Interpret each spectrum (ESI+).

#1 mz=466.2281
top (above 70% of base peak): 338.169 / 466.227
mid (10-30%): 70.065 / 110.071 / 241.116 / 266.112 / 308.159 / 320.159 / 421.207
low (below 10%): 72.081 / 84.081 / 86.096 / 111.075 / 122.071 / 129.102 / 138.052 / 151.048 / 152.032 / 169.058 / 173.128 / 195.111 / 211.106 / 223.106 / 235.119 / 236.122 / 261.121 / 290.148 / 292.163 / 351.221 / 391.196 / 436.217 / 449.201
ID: Ion C19H33N5NaO7+, likely [M+Na]+ of C19H33N5O7; structure open. Estimated probability 0.94. tR 134 s.
Assigned peaks: m/z 70.065 C4H8N+; m/z 84.081 C5H10N+; m/z 86.096 C5H12N+; m/z 110.071 C5H8N3+; m/z 129.102 C6H13N2O+; m/z 138.052 C5H9NNaO2+; m/z 151.048 C5H8N2NaO2+; m/z 169.058 C5H10N2NaO3+; m/z 195.111 C8H16N2NaO2+; m/z 211.106 C8H16N2NaO3+; m/z 235.119 C11H15N4O2+; m/z 241.116 C9H18N2NaO4+; m/z 266.112 C10H17N3NaO4+; m/z 292.163 C13H23N3NaO3+; m/z 308.159 C13H23N3NaO4+; m/z 320.159 C14H23N3NaO4+; m/z 338.169 C14H25N3NaO5+; m/z 391.196 C17H28N4NaO5+ (C2H5NO2 lost); m/z 421.207 C18H30N4NaO6+ (CH3NO lost); m/z 436.217 C18H31N5NaO6+ (CH2O lost); m/z 449.201 C19H30N4NaO7+ (NH3 lost); m/z 466.227 precursor

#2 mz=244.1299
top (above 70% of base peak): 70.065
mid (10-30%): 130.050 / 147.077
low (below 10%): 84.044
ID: The ion is C10H18N3O4+. Class: Carboxylic acids and derivatives. Estimated probability 1.00. tR 148 s.
Assigned peaks: m/z 70.065 C4H8N+; m/z 84.044 C4H6NO+; m/z 130.050 C5H8NO3+; m/z 147.077 C5H11N2O3+ (C5H7NO lost)

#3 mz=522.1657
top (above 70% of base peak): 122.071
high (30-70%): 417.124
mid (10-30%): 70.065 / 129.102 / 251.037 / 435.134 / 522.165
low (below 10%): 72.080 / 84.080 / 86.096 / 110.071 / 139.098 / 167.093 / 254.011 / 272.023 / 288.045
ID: Precursor ion composition C20H22F2N9O6+; no structure assigned. tR 139 s.
Assigned peaks: m/z 70.065 C4H8N+; m/z 84.080 C5H10N+; m/z 86.096 C5H12N+; m/z 110.071 C5H8N3+; m/z 122.071 C6H8N3+; m/z 129.102 C6H13N2O+; m/z 167.093 C7H11N4O+; m/z 417.124 C17H15F2N8O3+; m/z 522.165 precursor

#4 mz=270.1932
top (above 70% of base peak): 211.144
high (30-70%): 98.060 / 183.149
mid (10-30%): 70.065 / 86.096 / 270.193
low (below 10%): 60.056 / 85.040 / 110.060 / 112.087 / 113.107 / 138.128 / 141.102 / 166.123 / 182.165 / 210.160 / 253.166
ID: Ion C12H24N5O2+, likely [M+H]+ of C12H23N5O2; structure open. Class: Carboxylic acids and derivatives. Estimated probability 1.00. tR 133 s.
Assigned peaks: m/z 70.065 C4H8N+; m/z 85.040 C3H5N2O+; m/z 86.096 C5H12N+; m/z 98.060 C5H8NO+; m/z 113.107 C6H13N2+; m/z 138.128 C9H16N+; m/z 141.102 C7H13N2O+; m/z 166.123 C10H16NO+; m/z 182.165 C10H20N3+ (C2H4N2O2 lost); m/z 183.149 C10H19N2O+ (C2H5N3O lost); m/z 211.144 C11H19N2O2+ (CH5N3 lost); m/z 253.166 C12H21N4O2+ (NH3 lost); m/z 270.193 precursor
Candidates for C12H23N5O2 [M+H]+, with the chance of each: 0.44 cyclo(L-Leu-Arg), CC(C)CC1NC(=O)C(CCCNC(=N)N)NC1=O; 0.07 CCC(C)C1NC(=O)C(CCCNC(=N)N)NC1=O (in silico); 0.49 other

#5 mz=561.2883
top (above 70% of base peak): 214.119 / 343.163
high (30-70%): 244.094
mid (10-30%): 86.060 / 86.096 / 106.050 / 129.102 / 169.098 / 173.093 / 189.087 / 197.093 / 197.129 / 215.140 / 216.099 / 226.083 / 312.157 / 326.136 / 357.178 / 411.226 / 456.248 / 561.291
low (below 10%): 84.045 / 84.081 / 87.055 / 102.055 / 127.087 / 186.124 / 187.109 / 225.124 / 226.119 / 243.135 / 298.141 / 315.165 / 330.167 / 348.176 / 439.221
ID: Ion C23H41N6O10+, likely [M+H]+ of C23H40N6O10; structure open. Class: Carboxylic acids and derivatives. Estimated probability 0.96. tR 139 s.
Assigned peaks: m/z 84.045 C4H6NO+; m/z 84.081 C5H10N+; m/z 86.060 C4H8NO+; m/z 86.096 C5H12N+; m/z 87.055 C3H7N2O+; m/z 102.055 C4H8NO2+; m/z 106.050 C3H8NO3+; m/z 127.087 C6H11N2O+; m/z 129.102 C6H13N2O+; m/z 169.098 C8H13N2O2+; m/z 173.093 C7H13N2O3+; m/z 186.124 C8H16N3O2+; m/z 187.109 C8H15N2O3+; m/z 189.087 C7H13N2O4+; m/z 197.093 C9H13N2O3+; m/z 197.129 C10H17N2O2+; m/z 214.119 C9H16N3O3+; m/z 215.140 C10H19N2O3+; m/z 216.099 C8H14N3O4+; m/z 225.124 C11H17N2O3+; m/z 226.083 C9H12N3O4+; m/z 226.119 C10H16N3O3+; m/z 244.094 C9H14N3O5+; m/z 315.165 C12H27O9+; m/z 326.136 C14H20N3O6+; m/z 330.167 C14H24N3O6+; m/z 348.176 C14H26N3O7+; m/z 561.291 precursor
Candidates for C23H40N6O10 [M+H]+, with the chance of each: 0.15 CCC(C)C(NC(=O)C(CCC(=O)O)NC(=O)C(CC(N)=O)NC(=O)C(N)C(C)C)C(=O)NC(CO)C(=O)O (in silico); 0.85 other

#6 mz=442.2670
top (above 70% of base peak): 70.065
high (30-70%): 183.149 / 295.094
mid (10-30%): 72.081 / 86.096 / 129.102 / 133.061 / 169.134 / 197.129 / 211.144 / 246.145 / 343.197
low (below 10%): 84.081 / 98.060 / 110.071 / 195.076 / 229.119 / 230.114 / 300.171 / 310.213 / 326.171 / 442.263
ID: Ion C20H36N5O6+, likely [M+H]+ of C20H35N5O6; structure open. Estimated probability 1.00. tR 147 s.
Assigned peaks: m/z 70.065 C4H8N+; m/z 72.081 C4H10N+; m/z 84.081 C5H10N+; m/z 86.096 C5H12N+; m/z 98.060 C5H8NO+; m/z 129.102 C6H13N2O+; m/z 133.061 C4H9N2O3+; m/z 169.134 C9H17N2O+; m/z 183.149 C10H19N2O+; m/z 197.129 C10H17N2O2+; m/z 211.144 C11H19N2O2+; m/z 230.114 C9H16N3O4+; m/z 246.145 C10H20N3O4+; m/z 310.213 C16H28N3O3+; m/z 343.197 C15H27N4O5+ (C5H9NO lost); m/z 442.263 precursor

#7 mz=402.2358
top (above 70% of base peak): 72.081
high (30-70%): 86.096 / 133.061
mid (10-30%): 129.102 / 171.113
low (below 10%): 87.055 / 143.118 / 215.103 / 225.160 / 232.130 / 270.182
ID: Ion C17H32N5O6+, likely [M+H]+ of C17H31N5O6; structure open. Class: Polypeptides. Estimated probability 1.00. tR 141 s.
Assigned peaks: m/z 72.081 C4H10N+; m/z 86.096 C5H12N+; m/z 87.055 C3H7N2O+; m/z 129.102 C6H13N2O+; m/z 133.061 C4H9N2O3+; m/z 143.118 C7H15N2O+; m/z 171.113 C8H15N2O2+; m/z 225.160 C12H21N2O2+; m/z 232.130 C9H18N3O4+
Candidates for C17H31N5O6 [M+H]+, with the chance of each: 0.10 CCC(C)C(N)C(=O)NCC(=O)NC(C(=O)NC(CC(N)=O)C(=O)O)C(C)C (in silico); 0.06 CC(C)CC(N)C(=O)NCC(=O)NC(C(=O)NC(CC(N)=O)C(=O)O)C(C)C (in silico); 0.84 other

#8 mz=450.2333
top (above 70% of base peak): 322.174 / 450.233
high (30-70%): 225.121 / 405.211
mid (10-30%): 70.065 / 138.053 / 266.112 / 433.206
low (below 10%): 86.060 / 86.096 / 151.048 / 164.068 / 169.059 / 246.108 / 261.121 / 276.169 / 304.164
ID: Ion C19H33N5NaO6+, likely [M+Na]+ of C19H33N5O6; structure open. Class: Polypeptides. Estimated probability 0.97. tR 138 s.
Assigned peaks: m/z 70.065 C4H8N+; m/z 86.060 C4H8NO+; m/z 86.096 C5H12N+; m/z 138.053 C5H9NNaO2+; m/z 169.059 C5H10N2NaO3+; m/z 225.121 C9H18N2NaO3+; m/z 246.108 C9H16N3O5+; m/z 261.121 C12H18N2NaO3+; m/z 266.112 C10H17N3NaO4+; m/z 276.169 C13H23N3NaO2+; m/z 304.164 C14H23N3NaO3+; m/z 322.174 C14H25N3NaO4+; m/z 405.211 C18H30N4NaO5+ (CH3NO lost); m/z 433.206 C19H30N4NaO6+ (NH3 lost); m/z 450.233 precursor
Candidates for C19H33N5O6 [M+Na]+, with the chance of each: 0.14 CC(C)CC(NC(=O)C(C)N)C(=O)N1CCCC1C(=O)NC(CCC(N)=O)C(=O)O (in silico); 0.05 CCC(C)C(NC(=O)C(C)N)C(=O)N1CCCC1C(=O)NC(CCC(N)=O)C(=O)O (in silico); 0.81 other

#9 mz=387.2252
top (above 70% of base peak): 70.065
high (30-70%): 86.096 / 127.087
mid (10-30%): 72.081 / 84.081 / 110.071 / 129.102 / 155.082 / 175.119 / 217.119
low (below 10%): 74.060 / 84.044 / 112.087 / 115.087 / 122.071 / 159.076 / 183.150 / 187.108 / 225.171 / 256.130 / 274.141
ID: Ion C17H31N4O6+, likely [M+H]+ of C17H30N4O6; structure open. Class: Polypeptides. Estimated probability 0.97. tR 136 s.
Assigned peaks: m/z 70.065 C4H8N+; m/z 72.081 C4H10N+; m/z 74.060 C3H8NO+; m/z 84.044 C4H6NO+; m/z 84.081 C5H10N+; m/z 86.096 C5H12N+; m/z 110.071 C5H8N3+; m/z 112.087 C5H10N3+; m/z 122.071 C6H8N3+; m/z 127.087 C6H11N2O+; m/z 129.102 C6H13N2O+; m/z 155.082 C7H11N2O2+; m/z 159.076 C6H11N2O3+; m/z 175.119 C6H15N4O2+; m/z 183.150 C10H19N2O+; m/z 217.119 C9H17N2O4+; m/z 225.171 C11H21N4O+; m/z 256.130 C11H18N3O4+
Candidates for C17H30N4O6 [M+H]+, with the chance of each: 0.12 CCC(C)C(NC(=O)C1CCCN1C(=O)CN)C(=O)NC(C(=O)O)C(C)O (in silico); 0.88 other

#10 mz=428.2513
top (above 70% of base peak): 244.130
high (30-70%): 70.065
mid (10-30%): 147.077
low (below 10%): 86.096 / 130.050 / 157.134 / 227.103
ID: Ion C19H34N5O6+, likely [M+H]+ of C19H33N5O6; structure open. Class: Polypeptides. Estimated probability 1.00. tR 137 s.
Assigned peaks: m/z 70.065 C4H8N+; m/z 86.096 C5H12N+; m/z 130.050 C5H8NO3+; m/z 147.077 C5H11N2O3+; m/z 157.134 C8H17N2O+; m/z 227.103 C10H15N2O4+; m/z 244.130 C10H18N3O4+
Candidates for C19H33N5O6 [M+H]+, with the chance of each: 0.10 CCC(C)C(NC(=O)C(C)N)C(=O)N1CCCC1C(=O)NC(CCC(N)=O)C(=O)O (in silico); 0.07 CC(C)CC(NC(=O)C(C)N)C(=O)N1CCCC1C(=O)NC(CCC(N)=O)C(=O)O (in silico); 0.83 other

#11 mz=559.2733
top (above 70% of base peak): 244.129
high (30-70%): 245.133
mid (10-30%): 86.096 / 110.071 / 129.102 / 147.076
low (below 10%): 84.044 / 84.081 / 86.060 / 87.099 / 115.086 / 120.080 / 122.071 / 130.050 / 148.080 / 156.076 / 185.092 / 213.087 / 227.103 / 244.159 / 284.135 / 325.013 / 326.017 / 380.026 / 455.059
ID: Ion C23H39N6O10+, likely [M+H]+ of C23H38N6O10; structure open. Estimated probability 0.94. tR 147 s.
Assigned peaks: m/z 84.044 C4H6NO+; m/z 84.081 C5H10N+; m/z 86.060 C4H8NO+; m/z 86.096 C5H12N+; m/z 110.071 C5H8N3+; m/z 122.071 C6H8N3+; m/z 129.102 C6H13N2O+; m/z 130.050 C5H8NO3+; m/z 147.076 C5H11N2O3+; m/z 156.076 C6H10N3O2+; m/z 213.087 C9H13N2O4+; m/z 244.129 C10H18N3O4+; m/z 245.133 C19H17+

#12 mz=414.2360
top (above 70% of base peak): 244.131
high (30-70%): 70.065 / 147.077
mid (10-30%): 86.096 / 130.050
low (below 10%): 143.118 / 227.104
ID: Ion C18H32N5O6+, likely [M+H]+ of C18H31N5O6; structure open. Class: Polypeptides. Estimated probability 1.00. tR 141 s.
Assigned peaks: m/z 70.065 C4H8N+; m/z 86.096 C5H12N+; m/z 130.050 C5H8NO3+; m/z 143.118 C7H15N2O+; m/z 147.077 C5H11N2O3+
Candidates for C18H31N5O6 [M+H]+, with the chance of each: 0.06 CC(C)CC(NC(=O)CN)C(=O)N1CCCC1C(=O)NC(CCC(N)=O)C(=O)O (in silico); 0.05 CCC(C)C(NC(=O)CN)C(=O)N1CCCC1C(=O)NC(CCC(N)=O)C(=O)O (in silico); 0.89 other

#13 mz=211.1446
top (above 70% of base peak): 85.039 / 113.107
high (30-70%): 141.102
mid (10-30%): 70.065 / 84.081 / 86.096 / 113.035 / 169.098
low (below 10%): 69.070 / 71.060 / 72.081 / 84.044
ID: The ion is C11H19N2O2+. Class: Carboxylic acids and derivatives. Estimated probability 1.00. tR 133 s.
Assigned peaks: m/z 69.070 C5H9+; m/z 70.065 C4H8N+; m/z 71.060 C3H7N2+; m/z 72.081 C4H10N+; m/z 84.081 C5H10N+; m/z 85.039 C3H5N2O+; m/z 86.096 C5H12N+; m/z 113.035 C4H5N2O2+ (C7H14 lost); m/z 113.107 C6H13N2+ (C5H6O2 lost); m/z 141.102 C7H13N2O+ (C4H6O lost); m/z 169.098 C8H13N2O2+ (C3H6 lost)

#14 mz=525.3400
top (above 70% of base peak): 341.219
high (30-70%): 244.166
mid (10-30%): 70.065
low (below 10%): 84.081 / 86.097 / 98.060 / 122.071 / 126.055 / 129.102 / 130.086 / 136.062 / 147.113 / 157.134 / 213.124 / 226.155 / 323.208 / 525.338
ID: Ion C25H45N6O6+, likely [M+H]+ of C25H44N6O6; structure open. Class: Polypeptides. Estimated probability 0.98. tR 133 s.
Assigned peaks: m/z 70.065 C4H8N+; m/z 84.081 C5H10N+; m/z 86.097 C5H12N+; m/z 129.102 C6H13N2O+; m/z 136.062 C5H6N5+; m/z 147.113 C6H15N2O2+; m/z 157.134 C8H17N2O+; m/z 226.155 C11H20N3O2+; m/z 244.166 C11H22N3O3+; m/z 323.208 C16H27N4O3+; m/z 341.219 C16H29N4O4+; m/z 525.338 precursor
Candidates for C25H44N6O6 [M+H]+, with the chance of each: 0.15 CCC(C)C(NC(=O)C(C)N)C(=O)N1CCCC1C(=O)N1CCCC1C(=O)NC(CCCCN)C(=O)O (in silico); 0.09 CC(C)CC(NC(=O)C(C)N)C(=O)N1CCCC1C(=O)N1CCCC1C(=O)NC(CCCCN)C(=O)O (in silico); 0.76 other

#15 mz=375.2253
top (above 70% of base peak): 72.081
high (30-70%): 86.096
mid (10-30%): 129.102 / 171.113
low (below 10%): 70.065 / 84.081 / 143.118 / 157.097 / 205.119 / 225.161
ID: The ion is C16H31N4O6+. Estimated probability 0.90. tR 145 s.
Assigned peaks: m/z 70.065 C4H8N+; m/z 72.081 C4H10N+; m/z 86.096 C5H12N+; m/z 129.102 C6H13N2O+; m/z 143.118 C7H15N2O+; m/z 157.097 C7H13N2O2+; m/z 171.113 C8H15N2O2+; m/z 205.119 C8H17N2O4+

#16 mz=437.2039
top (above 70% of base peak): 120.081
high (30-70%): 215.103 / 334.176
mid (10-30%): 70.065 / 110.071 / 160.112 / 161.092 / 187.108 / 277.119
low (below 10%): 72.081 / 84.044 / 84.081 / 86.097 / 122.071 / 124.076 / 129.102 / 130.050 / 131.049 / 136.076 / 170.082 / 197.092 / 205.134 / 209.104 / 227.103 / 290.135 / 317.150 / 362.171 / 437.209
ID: Ion C20H29N4O7+, likely [M+H]+ of C20H28N4O7; structure open. Estimated probability 1.00. tR 144 s.
Assigned peaks: m/z 70.065 C4H8N+; m/z 84.044 C4H6NO+; m/z 84.081 C5H10N+; m/z 86.097 C5H12N+; m/z 110.071 C5H8N3+; m/z 120.081 C8H10N+; m/z 122.071 C6H8N3+; m/z 124.076 C7H10NO+; m/z 129.102 C6H13N2O+; m/z 131.049 C9H7O+; m/z 160.112 C11H14N+; m/z 161.092 C6H13N2O3+; m/z 170.082 C8H12NO3+; m/z 187.108 C8H15N2O3+; m/z 197.092 C9H13N2O3+; m/z 205.134 C12H17N2O+; m/z 209.104 C9H13N4O2+; m/z 215.103 C9H15N2O4+; m/z 227.103 C10H15N2O4+; m/z 277.119 C14H17N2O4+; m/z 290.135 C11H20N3O6+; m/z 317.150 C17H21N2O4+; m/z 334.176 C17H24N3O4+; m/z 362.171 C18H24N3O5+ (C2H5NO2 lost)

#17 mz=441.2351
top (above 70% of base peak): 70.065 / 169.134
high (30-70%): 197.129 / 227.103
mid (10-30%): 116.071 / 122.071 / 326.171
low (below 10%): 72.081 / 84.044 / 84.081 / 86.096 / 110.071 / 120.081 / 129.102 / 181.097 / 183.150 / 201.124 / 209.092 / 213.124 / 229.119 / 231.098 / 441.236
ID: Ion C20H33N4O7+, likely [M+H]+ of C20H32N4O7; structure open. Class: Polypeptides. Estimated probability 0.96. tR 139 s.
Assigned peaks: m/z 70.065 C4H8N+; m/z 72.081 C4H10N+; m/z 84.044 C4H6NO+; m/z 84.081 C5H10N+; m/z 86.096 C5H12N+; m/z 110.071 C5H8N3+; m/z 116.071 C5H10NO2+; m/z 120.081 C8H10N+; m/z 122.071 C6H8N3+; m/z 129.102 C6H13N2O+; m/z 169.134 C9H17N2O+; m/z 183.150 C10H19N2O+; m/z 197.129 C10H17N2O2+; m/z 201.124 C9H17N2O3+; m/z 209.092 C10H13N2O3+; m/z 213.124 C10H17N2O3+; m/z 227.103 C10H15N2O4+; m/z 326.171 C15H24N3O5+; m/z 441.236 precursor
Candidates for C20H32N4O7 [M+H]+, with the chance of each: 0.22 CC(C)C(NC(=O)C1CCCN1)C(=O)NC(CCC(=O)O)C(=O)N1CCCC1C(=O)O (in silico); 0.78 other

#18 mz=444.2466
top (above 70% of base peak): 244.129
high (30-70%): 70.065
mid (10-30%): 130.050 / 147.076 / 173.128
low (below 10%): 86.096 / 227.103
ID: Ion C19H34N5O7+, likely [M+H]+ of C19H33N5O7; structure open. Estimated probability 0.97. tR 147 s.
Assigned peaks: m/z 70.065 C4H8N+; m/z 130.050 C5H8NO3+; m/z 147.076 C5H11N2O3+; m/z 173.128 C8H17N2O2+; m/z 227.103 C10H15N2O4+; m/z 244.129 C10H18N3O4+

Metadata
Source: Escherichia coli
Mass spectrometer: Orbitrap ID-X
Preparation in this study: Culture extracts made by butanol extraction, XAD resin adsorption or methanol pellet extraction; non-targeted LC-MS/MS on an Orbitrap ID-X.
Extract: XAD resin
Method: Orbitrap ID-X LC-MS/MS
Title: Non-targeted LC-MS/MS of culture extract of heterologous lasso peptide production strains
